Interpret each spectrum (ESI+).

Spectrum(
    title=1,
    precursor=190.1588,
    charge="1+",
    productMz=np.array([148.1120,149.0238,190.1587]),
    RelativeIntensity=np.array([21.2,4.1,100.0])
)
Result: C13H20N+; most likely C13H19N as [M+H]+. No structure assigned. (p = 0.91). Retention time: 561 s.
Peaks:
- 148.1120 C10H14N+ (C3H6 lost)
- 190.1587 C13H20N+ precursor

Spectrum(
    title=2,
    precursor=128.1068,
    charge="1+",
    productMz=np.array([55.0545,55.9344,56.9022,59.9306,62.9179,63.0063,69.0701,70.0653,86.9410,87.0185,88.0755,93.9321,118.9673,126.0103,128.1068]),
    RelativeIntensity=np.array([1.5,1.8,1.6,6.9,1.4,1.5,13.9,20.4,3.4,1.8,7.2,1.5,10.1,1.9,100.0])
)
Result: The ion is C7H14NO+. (p = 0.99). Retention time: 555 s.
Peaks:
- 55.0545 C4H7+ (C3H7NO lost)
- 69.0701 C5H9+ (C2H5NO lost)
- 70.0653 C4H8N+ (C3H6O lost)
- 88.0755 C4H10NO+ (C3H4 lost)
- 128.1068 C7H14NO+ precursor
Ranked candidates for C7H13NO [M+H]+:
- 1-acetylpiperidine, CC(=O)N1CCCCC1: 0.13
- none of these: 0.87

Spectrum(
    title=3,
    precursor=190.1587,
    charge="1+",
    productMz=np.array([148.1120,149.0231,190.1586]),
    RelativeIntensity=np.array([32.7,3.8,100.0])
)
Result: C13H20N+; most likely C13H19N as [M+H]+. No structure assigned. (p = 0.91). Retention time: 551 s.
Peaks:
- 148.1120 C10H14N+ (C3H6 lost)
- 190.1586 C13H20N+ precursor

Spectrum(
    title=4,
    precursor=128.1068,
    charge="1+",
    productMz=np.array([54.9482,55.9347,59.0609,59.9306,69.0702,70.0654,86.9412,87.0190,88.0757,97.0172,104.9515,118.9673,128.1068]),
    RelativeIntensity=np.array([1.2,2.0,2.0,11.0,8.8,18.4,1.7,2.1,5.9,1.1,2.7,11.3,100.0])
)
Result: The ion is C7H14NO+. (p = 0.99). Retention time: 545 s.
Peaks:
- 69.0702 C5H9+ (C2H5NO lost)
- 70.0654 C4H8N+ (C3H6O lost)
- 88.0757 C4H10NO+ (C3H4 lost)
- 128.1068 C7H14NO+ precursor
Ranked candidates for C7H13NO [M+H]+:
- 1-acetylpiperidine, CC(=O)N1CCCCC1: 0.13
- none of these: 0.87

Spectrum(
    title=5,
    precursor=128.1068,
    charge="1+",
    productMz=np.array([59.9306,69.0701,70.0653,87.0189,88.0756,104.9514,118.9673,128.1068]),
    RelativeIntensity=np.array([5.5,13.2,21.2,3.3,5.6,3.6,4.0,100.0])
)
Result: The ion is C7H14NO+. (p = 0.99). Retention time: 566 s.
Peaks:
- 69.0701 C5H9+ (C2H5NO lost)
- 70.0653 C4H8N+ (C3H6O lost)
- 88.0756 C4H10NO+ (C3H4 lost)
- 128.1068 C7H14NO+ precursor
Ranked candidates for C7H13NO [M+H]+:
- 1-acetylpiperidine, CC(=O)N1CCCCC1: 0.13
- none of these: 0.87

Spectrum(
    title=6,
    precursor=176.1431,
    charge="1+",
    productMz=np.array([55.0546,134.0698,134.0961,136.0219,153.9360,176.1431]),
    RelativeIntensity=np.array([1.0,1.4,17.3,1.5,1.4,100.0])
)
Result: The ion is C12H18N+. (p = 0.98). Retention time: 557 s.
Peaks:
- 55.0546 C4H7+ (C8H11N lost)
- 134.0961 C9H12N+ (C3H6 lost)
- 176.1431 C12H18N+ precursor

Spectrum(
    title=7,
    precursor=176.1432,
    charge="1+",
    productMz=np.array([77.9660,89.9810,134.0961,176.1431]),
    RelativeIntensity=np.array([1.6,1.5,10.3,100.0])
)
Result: The ion is C12H18N+. (p = 0.98). Retention time: 568 s.
Peaks:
- 134.0961 C9H12N+ (C3H6 lost)
- 176.1431 C12H18N+ precursor

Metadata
Acquired on: Q Exactive
Run type: blank
Method: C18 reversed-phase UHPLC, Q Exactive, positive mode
Title: SEED - Rat Cecum
Repository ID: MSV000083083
